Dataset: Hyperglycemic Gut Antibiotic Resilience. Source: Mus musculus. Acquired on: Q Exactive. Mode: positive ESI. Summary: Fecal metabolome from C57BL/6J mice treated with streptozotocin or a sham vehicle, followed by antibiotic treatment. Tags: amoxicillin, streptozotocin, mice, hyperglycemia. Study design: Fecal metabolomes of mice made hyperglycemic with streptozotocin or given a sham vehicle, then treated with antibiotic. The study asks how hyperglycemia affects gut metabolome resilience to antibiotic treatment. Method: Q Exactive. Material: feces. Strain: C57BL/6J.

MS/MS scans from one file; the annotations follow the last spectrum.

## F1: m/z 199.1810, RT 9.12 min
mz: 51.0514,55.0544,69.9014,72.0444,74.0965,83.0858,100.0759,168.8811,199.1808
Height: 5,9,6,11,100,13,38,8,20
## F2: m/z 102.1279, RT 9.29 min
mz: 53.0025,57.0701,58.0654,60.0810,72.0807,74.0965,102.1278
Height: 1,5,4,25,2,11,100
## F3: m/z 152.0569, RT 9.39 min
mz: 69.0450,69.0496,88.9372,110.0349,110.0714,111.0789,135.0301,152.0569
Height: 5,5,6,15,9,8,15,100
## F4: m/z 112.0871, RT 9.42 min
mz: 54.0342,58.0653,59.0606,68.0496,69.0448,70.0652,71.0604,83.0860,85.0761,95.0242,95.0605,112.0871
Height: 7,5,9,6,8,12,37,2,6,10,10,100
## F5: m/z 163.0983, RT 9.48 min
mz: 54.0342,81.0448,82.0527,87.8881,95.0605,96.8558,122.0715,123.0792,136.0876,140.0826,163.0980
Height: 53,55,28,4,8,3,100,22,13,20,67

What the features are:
F1 (199.1810): Likely formula C11H22N2O ([M+H]+, ion C11H23N2O+). Class: Organic carbonic acids and derivatives.
Structure candidates for C11H22N2O [M+H]+, most likely first: 3-cyclohexyl-1,1-diethylurea, CCN(CC)C(=O)NC1CCCCC1 0.20 | none of these 0.80
Fragment ions: 55.0544: C4H7+ | 72.0444: C3H6NO+ | 74.0965: C4H12N+ | 83.0858: C6H11+ | 100.0759: C5H10NO+ (C6H13N lost) | 199.1808: precursor
F2 (102.1279): The ion is C6H16N+.
Fragment ions: 57.0701: C4H9+ (C2H7N lost) | 58.0654: C3H8N+ (C3H8 lost) | 60.0810: C3H10N+ (C3H6 lost) | 72.0807: C4H10N+ (C2H6 lost) | 74.0965: C4H12N+ (C2H4 lost) | 102.1278: precursor
F3 (152.0569): The ion is C5H6N5O+.
Fragment ions: 69.0450: C3H5N2+ (C2HN3O lost) | 110.0349: C4H4N3O+ (CH2N2 lost) | 135.0301: C5H3N4O+ (NH3 lost) | 152.0569: precursor
F4 (112.0871): The ion is C5H10N3+. May be an in-source fragment.
Fragment ions: 54.0342: C3H4N+ (C2H6N2 lost) | 58.0653: C3H8N+ (C2H2N2 lost) | 59.0606: C2H7N2+ (C3H3N lost) | 68.0496: C4H6N+ (CH4N2 lost) | 69.0448: C3H5N2+ (C2H5N lost) | 70.0652: C4H8N+ (CH2N2 lost) | 71.0604: C3H7N2+ (C2H3N lost) | 85.0761: C4H9N2+ (HCN lost) | 95.0605: C5H7N2+ (NH3 lost) | 112.0871: precursor
F5 (163.0983): The ion is C8H11N4+.
Fragment ions: 54.0342: C3H4N+ | 81.0448: C4H5N2+ (C4H6N2 lost) | 95.0605: C5H7N2+ (C3H4N2 lost) | 122.0715: C6H8N3+ (C2H3N lost) | 123.0792: C6H9N3+• | 136.0876: C7H10N3+ (HCN lost) | 163.0980: precursor
